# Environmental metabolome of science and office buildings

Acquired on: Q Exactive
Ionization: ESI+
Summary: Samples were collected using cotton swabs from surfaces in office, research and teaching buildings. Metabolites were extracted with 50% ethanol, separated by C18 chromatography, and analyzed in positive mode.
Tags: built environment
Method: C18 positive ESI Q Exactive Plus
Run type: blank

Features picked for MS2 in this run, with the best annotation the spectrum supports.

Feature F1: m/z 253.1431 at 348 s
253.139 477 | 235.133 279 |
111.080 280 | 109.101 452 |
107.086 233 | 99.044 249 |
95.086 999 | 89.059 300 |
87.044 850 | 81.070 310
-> Likely formula C14H20O4 ([M+H]+, ion C14H21O4+).
Possible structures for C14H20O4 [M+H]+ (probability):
- Oblongolide C1, CC1CCC2C(C=CC3(O)C(O)OC(=O)C23C)C1 (0.08)
- Pestalotioprolide F, CC1CCCC(O)C=CC=CC(O)C=CC(=O)O1 (0.05)
- Flavesone, CC(C)C(=O)C1C(=O)C(C)(C)C(=O)C(C)(C)C1=O (0.04)
- something else (0.83)
Fragment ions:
- 81.070 = C6H9+
- 87.044 = C4H7O2+
- 95.086 = C7H11+
- 99.044 = C5H7O2+
- 107.086 = C8H11+
- 109.101 = C8H13+
- 111.080 = C7H11O+
- 235.133 = C14H19O3+ (loss of H2O)

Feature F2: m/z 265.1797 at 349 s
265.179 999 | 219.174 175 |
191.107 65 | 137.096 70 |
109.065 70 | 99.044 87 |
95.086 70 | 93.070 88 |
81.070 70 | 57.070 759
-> Composition C16H25O3+; not identified further.
Fragment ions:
- 57.070 = C4H9+
- 81.070 = C6H9+
- 93.070 = C7H9+
- 95.086 = C7H11+
- 99.044 = C5H7O2+
- 109.065 = C7H9O+
- 137.096 = C9H13O+
- 191.107 = C12H15O2+ (loss of C4H10O)
- 219.174 = C15H23O+ (loss of CH2O2)
- 265.179 = C16H25O3+ precursor

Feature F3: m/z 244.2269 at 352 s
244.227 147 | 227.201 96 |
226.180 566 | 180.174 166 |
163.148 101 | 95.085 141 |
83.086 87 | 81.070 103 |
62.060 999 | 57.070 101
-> Level 3: NAE 12:0 | C14H29NO2 | [M+H]+. Branching and the place of the chain on the backbone are not determined.
Fragment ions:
- 57.070 = C4H9+
- 62.060 = C2H8NO+
- 81.070 = C6H9+
- 83.086 = C6H11+
- 95.085 = C7H11+
- 163.148 = C12H19+ (loss of C2H11NO2)
- 180.174 = C12H22N+ (loss of C2H8O2)
- 227.201 = C14H27O2+ (loss of NH3)
- 244.227 = C14H30NO2+ precursor

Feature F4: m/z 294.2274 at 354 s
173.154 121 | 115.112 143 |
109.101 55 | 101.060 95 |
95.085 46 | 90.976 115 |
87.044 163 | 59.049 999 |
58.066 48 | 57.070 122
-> Likely formula C14H28O5 ([M+NH4]+, ion C14H32NO5+).
Fragment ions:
- 57.070 = C4H9+
- 59.049 = C3H7O+
- 87.044 = C4H7O2+
- 95.085 = C7H11+
- 101.060 = C5H9O2+
- 109.101 = C8H13+
- 115.112 = C7H15O+
- 173.154 = C10H21O2+

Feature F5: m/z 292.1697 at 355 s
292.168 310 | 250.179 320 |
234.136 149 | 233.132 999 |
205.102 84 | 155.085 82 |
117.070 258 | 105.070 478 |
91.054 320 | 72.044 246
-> Likely formula C20H21NO ([M+H]+, ion C20H22NO+). Likely class: Dibenzocycloheptenes.
Possible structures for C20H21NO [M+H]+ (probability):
- CN(C=O)CCC=C1c2ccccc2CCc2ccccc21 (0.30)
- CC(=O)NCCC=C1c2ccccc2CCc2ccccc21 (in silico) (0.07)
- something else (0.63)
Fragment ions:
- 72.044 = C3H6NO+
- 91.054 = C7H7+
- 105.070 = C8H9+
- 117.070 = C9H9+
- 155.085 = C12H11+
- 205.102 = C16H13+ (loss of C4H9NO)
- 233.132 = C18H17+ (loss of C2H5NO)
- 292.168 = C20H22NO+ precursor

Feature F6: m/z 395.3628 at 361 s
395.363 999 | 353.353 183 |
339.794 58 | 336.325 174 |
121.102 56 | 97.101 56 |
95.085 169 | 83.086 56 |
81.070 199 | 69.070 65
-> Composition C24H47N2O2+; not identified further.
Fragment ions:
- 69.070 = C5H9+
- 81.070 = C6H9+
- 83.086 = C6H11+
- 95.085 = C7H11+
- 97.101 = C7H13+
- 121.102 = C9H13+
- 336.325 = C22H42NO+ (loss of C2H5NO)
- 353.353 = C22H45N2O+ (loss of C2H2O)
- 395.363 = C24H47N2O2+ precursor

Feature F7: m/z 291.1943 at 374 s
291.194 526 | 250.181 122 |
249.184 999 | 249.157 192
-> Composition C18H27O3+; not identified further.
Fragment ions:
- 249.184 = C16H25O2+ (loss of C2H2O)
- 291.194 = C18H27O3+ precursor

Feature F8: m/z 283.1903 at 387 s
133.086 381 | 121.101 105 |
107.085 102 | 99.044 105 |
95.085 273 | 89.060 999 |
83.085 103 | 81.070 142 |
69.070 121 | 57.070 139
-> Likely formula C16H26O4 ([M+H]+, ion C16H27O4+).
Fragment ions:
- 57.070 = C4H9+
- 69.070 = C5H9+
- 81.070 = C6H9+
- 83.085 = C6H11+
- 95.085 = C7H11+
- 99.044 = C5H7O2+
- 107.085 = C8H11+
- 121.101 = C9H13+

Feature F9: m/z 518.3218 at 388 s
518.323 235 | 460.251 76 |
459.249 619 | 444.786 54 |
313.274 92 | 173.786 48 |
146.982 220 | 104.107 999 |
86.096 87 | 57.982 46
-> [M+Na]+ of LPC 16:0, C24H50NO7P; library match, given at the level the spectrum supports. Compound class: lysophosphatidylcholine.
Fragment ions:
- 86.096 = C5H12N+
- 104.107 = C5H14NO+
- 146.982 = C2H5NaO4P+
- 313.274 = C19H37O3+
- 459.249 = C21H41NaO7P+ (loss of C3H9N)
- 518.323 = C24H50NNaO7P+ precursor

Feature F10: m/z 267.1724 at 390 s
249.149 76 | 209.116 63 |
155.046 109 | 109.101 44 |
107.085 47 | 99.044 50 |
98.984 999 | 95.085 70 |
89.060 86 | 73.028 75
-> Likely formula C12H27O4P ([M+H]+, ion C12H28O4P+).
Possible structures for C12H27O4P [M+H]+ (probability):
- Tributyl phosphate, CCCCOP(=O)(OCCCC)OCCCC (0.13)
- something else (0.87)
Fragment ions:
- 95.085 = C7H11+
- 98.984 = H4O4P+
- 107.085 = C8H11+
- 109.101 = C8H13+
- 155.046 = C4H12O4P+

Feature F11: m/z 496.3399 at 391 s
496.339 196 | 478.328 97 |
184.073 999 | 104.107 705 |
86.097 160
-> Lipid: LPC 16:0 (C24H50NO7P, [M+H]+).
Fragment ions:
- 86.097 = C5H12N+
- 104.107 = C5H14NO+
- 184.073 = C5H15NO4P+
- 478.328 = C24H49NO6P+ (loss of H2O)
- 496.339 = C24H51NO7P+ precursor

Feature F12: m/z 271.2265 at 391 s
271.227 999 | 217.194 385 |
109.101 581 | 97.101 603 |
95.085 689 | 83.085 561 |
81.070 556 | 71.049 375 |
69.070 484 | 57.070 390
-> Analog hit: 8-hydroxy-8-(3-octyloxiran-2-yl)octanoic acid | CCCCCCCCC1OC1C(O)CCCCCCC(=O)O | [M+H-H2O]+ | delta -26.0157 | -C2H2. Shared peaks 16, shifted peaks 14. That gives C16H31O3+. The link is tentative.
Fragment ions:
- 57.070 = C4H9+
- 69.070 = C5H9+
- 71.049 = C4H7O+
- 81.070 = C6H9+
- 83.085 = C6H11+
- 95.085 = C7H11+
- 97.101 = C7H13+
- 109.101 = C8H13+
- 217.194 = C16H25+ (loss of 3 H2O)
- 271.227 = C16H31O3+ precursor

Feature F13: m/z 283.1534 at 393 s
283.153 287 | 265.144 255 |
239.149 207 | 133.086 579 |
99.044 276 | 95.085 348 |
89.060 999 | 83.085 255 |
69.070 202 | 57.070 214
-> Composition C15H23O5+; not identified further.
Fragment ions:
- 57.070 = C4H9+
- 69.070 = C5H9+
- 83.085 = C6H11+
- 89.060 = C4H9O2+
- 95.085 = C7H11+
- 99.044 = C5H7O2+
- 133.086 = C6H13O3+
- 265.144 = C15H21O4+ (loss of H2O)
- 283.153 = C15H23O5+ precursor

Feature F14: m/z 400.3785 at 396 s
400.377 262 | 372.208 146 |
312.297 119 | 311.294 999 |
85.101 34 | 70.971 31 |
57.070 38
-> Composition C24H50NO3+; not identified further.
Possible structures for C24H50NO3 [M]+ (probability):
- 2-hydroxyethyl-dimethyl-(2-octadecanoyloxyethyl)azanium, CCCCCCCCCCCCCCCCCC(=O)OCC[N+](C)(C)CCO (0.42)
- something else (0.58)
Fragment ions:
- 311.294 = C20H39O2+ (loss of C4H11NO)
- 400.377 = C24H50NO3+ precursor

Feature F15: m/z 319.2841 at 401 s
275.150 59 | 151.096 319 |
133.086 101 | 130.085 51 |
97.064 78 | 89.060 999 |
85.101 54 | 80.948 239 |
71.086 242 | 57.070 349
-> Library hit: Triethylene Glycol Monododecyl Ether; C18H38O4; [M+H]+; CCCCCCCCCCCCOCCOCCOCCO. Branching and double-bond position are not determined by this spectrum.
Fragment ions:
- 57.070 = C4H9+
- 71.086 = C5H11+
- 85.101 = C6H13+
- 151.096 = C6H15O4+

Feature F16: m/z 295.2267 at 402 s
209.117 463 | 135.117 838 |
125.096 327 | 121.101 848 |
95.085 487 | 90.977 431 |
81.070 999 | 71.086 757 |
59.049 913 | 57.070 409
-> Composition C18H31O3+; not identified further.
Fragment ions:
- 57.070 = C4H9+
- 59.049 = C3H7O+
- 71.086 = C5H11+
- 81.070 = C6H9+
- 95.085 = C7H11+
- 121.101 = C9H13+
- 125.096 = C8H13O+
- 135.117 = C10H15+
- 209.117 = C12H17O3+ (loss of C6H14)

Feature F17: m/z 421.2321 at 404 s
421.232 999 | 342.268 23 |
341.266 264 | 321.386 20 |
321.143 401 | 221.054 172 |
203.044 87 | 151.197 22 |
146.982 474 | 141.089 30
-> Likely formula C18H39O7P ([M+Na]+, ion C18H39NaO7P+). Likely class: Organic phosphoric acids and derivatives.
Possible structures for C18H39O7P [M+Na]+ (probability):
- Tri(butoxyethyl)phosphate, CCCCOCCOP(=O)(OCCOCCCC)OCCOCCCC (0.17)
- something else (0.83)
Fragment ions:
- 141.089 = C6H14NaO2+
- 146.982 = C2H5NaO4P+
- 203.044 = C6H13NaO4P+
- 221.054 = C6H15NaO5P+
- 321.143 = C12H27NaO6P+
- 341.266 = C18H38NaO4+ (loss of HPO3)
- 421.232 = C18H39NaO7P+ precursor

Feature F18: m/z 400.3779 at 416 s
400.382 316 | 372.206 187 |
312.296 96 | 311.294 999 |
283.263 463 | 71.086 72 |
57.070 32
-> Composition C24H50NO3+; not identified further.
Possible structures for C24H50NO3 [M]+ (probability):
- 2-hydroxyethyl-dimethyl-(2-octadecanoyloxyethyl)azanium, CCCCCCCCCCCCCCCCCC(=O)OCC[N+](C)(C)CCO (0.42)
- something else (0.58)
Fragment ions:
- 71.086 = C5H11+
- 283.263 = C18H35O2+
- 311.294 = C20H39O2+ (loss of C4H11NO)
- 400.382 = C24H50NO3+ precursor

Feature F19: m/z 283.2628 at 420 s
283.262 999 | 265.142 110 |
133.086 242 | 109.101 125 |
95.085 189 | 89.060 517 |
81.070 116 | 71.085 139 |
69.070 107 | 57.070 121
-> Composition C18H35O2+; not identified further. Co-elutes with F18, which gives this ion as a fragment: possibly formed in the source.
Fragment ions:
- 57.070 = C4H9+
- 69.070 = C5H9+
- 71.085 = C5H11+
- 81.070 = C6H9+
- 95.085 = C7H11+
- 109.101 = C8H13+
- 283.262 = C18H35O2+ precursor

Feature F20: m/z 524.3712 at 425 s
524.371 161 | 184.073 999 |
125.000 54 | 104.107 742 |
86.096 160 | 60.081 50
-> LPC 18:0, C26H54NO7P, [M+H]+; lysophosphatidylcholine by its class-specific fragments. Branching and the place of the chain on the backbone are not determined.
Fragment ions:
- 60.081 = C3H10N+
- 86.096 = C5H12N+
- 104.107 = C5H14NO+
- 125.000 = C2H6O4P+
- 184.073 = C5H15NO4P+
- 524.371 = C26H55NO7P+ precursor

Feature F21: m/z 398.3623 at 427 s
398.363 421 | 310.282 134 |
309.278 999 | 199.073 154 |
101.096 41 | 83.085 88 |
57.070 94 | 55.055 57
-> Composition C24H48NO3+; not identified further. Likely class: Fatty Acyls.
Possible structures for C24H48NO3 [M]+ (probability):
- CCCCCCCCC=CCCCCCCCC(=O)OCC[N+](C)(C)CCO (0.46)
- something else (0.54)
Fragment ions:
- 55.055 = C4H7+
- 57.070 = C4H9+
- 83.085 = C6H11+
- 101.096 = C6H13O+
- 309.278 = C20H37O2+ (loss of C4H11NO)
- 398.363 = C24H48NO3+ precursor

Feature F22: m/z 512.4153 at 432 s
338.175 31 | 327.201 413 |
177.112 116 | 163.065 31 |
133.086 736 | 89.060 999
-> Likely formula C26H54O8 ([M+NH4]+, ion C26H58NO8+). Likely class: Organooxygen compounds.
Possible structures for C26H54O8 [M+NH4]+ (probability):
- Dodecylheptaglycol, CCCCCCCCCCCCOCCOCCOCCOCCOCCOCCOCCO (0.30)
- CCCCCCCCCCC(C)OCCOCCOCCOCCOCCOCCOCCO (in silico) (0.05)
- something else (0.65)
Fragment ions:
- 89.060 = C4H9O2+
- 133.086 = C6H13O3+
- 177.112 = C8H17O4+
- 327.201 = C14H31O8+

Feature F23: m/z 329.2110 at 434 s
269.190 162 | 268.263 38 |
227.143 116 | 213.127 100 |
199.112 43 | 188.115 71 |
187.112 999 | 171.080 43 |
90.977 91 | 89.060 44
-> Likely formula C21H28O3 ([M+H]+, ion C21H29O3+). Likely class: Prenol lipids.
Possible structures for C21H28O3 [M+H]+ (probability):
- methyl 7-oxodehydroabietate, COC(=O)C1(C)CCCC2(C)c3ccc(C(C)C)cc3C(=O)CC12 (0.49)
- COC(=O)C1(C)CCCC2(C)c3cc(O)c(C(C)C)cc3C=CC12 (0.14)
- C=C(C)c1cc(O)cc2c1CCC1C(C)(C(=O)OC)CCCC21C (0.06)
- something else (0.31)
Fragment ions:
- 171.080 = C12H11O+
- 187.112 = C13H15O+
- 199.112 = C14H15O+
- 213.127 = C15H17O+
- 227.143 = C16H19O+
- 269.190 = C19H25O+ (loss of C2H4O2)

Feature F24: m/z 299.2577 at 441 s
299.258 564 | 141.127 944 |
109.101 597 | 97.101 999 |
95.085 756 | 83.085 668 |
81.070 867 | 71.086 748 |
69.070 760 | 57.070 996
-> Composition C18H35O3+; not identified further. Likely class: Fatty Acyls.
Fragment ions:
- 57.070 = C4H9+
- 69.070 = C5H9+
- 71.086 = C5H11+
- 81.070 = C6H9+
- 83.085 = C6H11+
- 95.085 = C7H11+
- 97.101 = C7H13+
- 109.101 = C8H13+
- 141.127 = C9H17O+
- 299.258 = C18H35O3+ precursor

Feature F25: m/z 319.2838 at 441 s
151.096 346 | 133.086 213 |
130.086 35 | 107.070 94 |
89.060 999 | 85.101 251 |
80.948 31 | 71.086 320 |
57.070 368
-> C18H38O4, seen as [M+H]+. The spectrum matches Triethylene Glycol Monododecyl Ether, CCCCCCCCCCCCOCCOCCOCCO (MSI level 2). Branching and double-bond position are not determined by this spectrum.
Fragment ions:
- 57.070 = C4H9+
- 71.086 = C5H11+
- 85.101 = C6H13+
- 107.070 = C4H11O3+
- 151.096 = C6H15O4+

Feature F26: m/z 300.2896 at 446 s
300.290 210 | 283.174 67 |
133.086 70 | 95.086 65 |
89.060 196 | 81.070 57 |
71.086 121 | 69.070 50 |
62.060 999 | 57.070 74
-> C18H37NO2, seen as [M+H]+. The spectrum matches Palmitoylethanolamide, CCCCCCCCCCCCCCCC(=O)NCCO (MSI level 2). Shorthand NAE 16:0. Chain isomers are possible. Class: Organic acids and derivatives > Carboximidic acids and derivatives.
Fragment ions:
- 57.070 = C4H9+
- 62.060 = C2H8NO+
- 69.070 = C5H9+
- 71.086 = C5H11+
- 81.070 = C6H9+
- 95.086 = C7H11+
- 300.290 = C18H38NO2+ precursor

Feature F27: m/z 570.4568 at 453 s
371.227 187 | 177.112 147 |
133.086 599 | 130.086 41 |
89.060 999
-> Likely formula C29H60O9 ([M+NH4]+, ion C29H64NO9+). Likely class: Organooxygen compounds.
Possible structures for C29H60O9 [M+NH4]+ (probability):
- CCCCCCCCCCCC(C)OCCOCCOCCOCCOCCOCCOCCOCCO (0.26)
- CCCCCCCCCCCCCOCCOCCOCCOCCOCCOCCOCCOCCO (0.14)
- CCCCCCCCCCC(CC)OCCOCCOCCOCCOCCOCCOCCOCCO (in silico) (0.04)
- CCCCCCC(CCCCCC)OCCOCCOCCOCCOCCOCCOCCOCCO (in silico) (0.03)
- something else (0.53)
Fragment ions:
- 89.060 = C4H9O2+
- 133.086 = C6H13O3+
- 177.112 = C8H17O4+
- 371.227 = C16H35O9+

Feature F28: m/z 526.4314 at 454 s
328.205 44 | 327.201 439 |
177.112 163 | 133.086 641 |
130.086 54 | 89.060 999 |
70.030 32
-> Likely formula C27H56O8 ([M+NH4]+, ion C27H60NO8+). Likely class: Organooxygen compounds.
Possible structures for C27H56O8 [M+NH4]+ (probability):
- CCCCCCCCCCCCCOCCOCCOCCOCCOCCOCCOCCO (0.19)
- CCCCCCCCCCCC(C)OCCOCCOCCOCCOCCOCCOCCO (in silico) (0.10)
- something else (0.71)
Fragment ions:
- 327.201 = C14H31O8+

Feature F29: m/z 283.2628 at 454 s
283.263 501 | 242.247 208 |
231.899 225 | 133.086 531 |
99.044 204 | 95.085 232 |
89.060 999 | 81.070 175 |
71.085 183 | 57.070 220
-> Composition C18H35O2+; not identified further.
Fragment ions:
- 57.070 = C4H9+
- 71.085 = C5H11+
- 81.070 = C6H9+
- 95.085 = C7H11+
- 99.044 = C5H7O2+
- 283.263 = C18H35O2+ precursor

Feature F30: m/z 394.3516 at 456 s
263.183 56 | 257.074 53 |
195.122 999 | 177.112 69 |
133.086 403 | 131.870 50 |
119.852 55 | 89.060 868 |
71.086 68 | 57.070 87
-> Likely formula C21H44O5 ([M+NH4]+, ion C21H48NO5+). Likely class: Organooxygen compounds.
Possible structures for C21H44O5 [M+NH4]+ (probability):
- 2-[2-[2-(2-tridecoxyethoxy)ethoxy]ethoxy]ethanol, CCCCCCCCCCCCCOCCOCCOCCOCCO (0.13)
- 2-[2-[2-(2-tridecan-7-yloxyethoxy)ethoxy]ethoxy]ethanol, CCCCCCC(CCCCCC)OCCOCCOCCOCCO (0.06)
- CCCCCCCCCCCC(C)OCCOCCOCCOCCO (in silico) (0.04)
- something else (0.77)
Fragment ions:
- 57.070 = C4H9+
- 71.086 = C5H11+
- 195.122 = C8H19O5+
